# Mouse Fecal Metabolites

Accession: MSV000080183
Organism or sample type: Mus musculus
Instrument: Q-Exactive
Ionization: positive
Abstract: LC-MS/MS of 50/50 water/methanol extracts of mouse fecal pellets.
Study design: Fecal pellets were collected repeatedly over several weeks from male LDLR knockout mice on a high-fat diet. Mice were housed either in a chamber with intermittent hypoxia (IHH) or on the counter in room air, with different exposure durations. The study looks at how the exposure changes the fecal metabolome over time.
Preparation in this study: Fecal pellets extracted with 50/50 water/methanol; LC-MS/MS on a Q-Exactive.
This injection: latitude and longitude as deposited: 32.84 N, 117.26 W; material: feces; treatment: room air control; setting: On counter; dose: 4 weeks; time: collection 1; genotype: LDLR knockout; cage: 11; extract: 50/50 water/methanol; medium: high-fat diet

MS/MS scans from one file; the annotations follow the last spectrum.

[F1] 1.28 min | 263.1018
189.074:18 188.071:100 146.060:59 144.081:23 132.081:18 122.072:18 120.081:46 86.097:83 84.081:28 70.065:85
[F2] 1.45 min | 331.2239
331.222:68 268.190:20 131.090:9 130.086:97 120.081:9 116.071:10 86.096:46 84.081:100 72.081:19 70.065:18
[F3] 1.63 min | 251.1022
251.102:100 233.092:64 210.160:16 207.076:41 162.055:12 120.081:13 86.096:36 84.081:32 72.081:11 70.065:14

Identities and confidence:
F1 (263.1018): Formula only (level 4): C13H14N2O4, [M+H]+.
Annotated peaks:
- 70.065 C4H8N+
- 84.081 C5H10N+
- 120.081 C8H10N+
- 132.081 C9H10N+
- 144.081 C10H10N+
- 146.060 C9H8NO+
- 188.071 C11H10NO2+ loss of C2H5NO2
F2 (331.2239): C16H31N2O5+; most likely C16H30N2O5 as [M+H]+. No structure assigned. Likely class: Carboxylic acids and derivatives.
Annotated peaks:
- 70.065 C4H8N+
- 72.081 C4H10N+
- 84.081 C5H10N+
- 86.096 C5H12N+
- 116.071 C5H10NO2+
- 120.081 C8H10N+
- 130.086 C6H12NO2+
- 268.190 C15H26NO3+ loss of CH5NO2
- 331.222 precursor
Chance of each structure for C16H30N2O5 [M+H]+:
- NC(CCCCNC(=O)CCCCCCCCC(=O)O)C(=O)O (in silico) (0.12)
- NCCCCC(NC(=O)CCCCCCCCC(=O)O)C(=O)O (in silico) (0.07)
- other (0.81)
F3 (251.1022): Composition C12H15N2O4+; not identified further.
Annotated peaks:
- 70.065 C4H8N+
- 72.081 C4H10N+
- 84.081 C5H10N+
- 120.081 C8H10N+
- 162.055 C9H8NO2+ loss of C3H7NO2
- 207.076 C10H11N2O3+ loss of C2H4O
- 233.092 C12H13N2O3+ loss of H2O
- 251.102 precursor
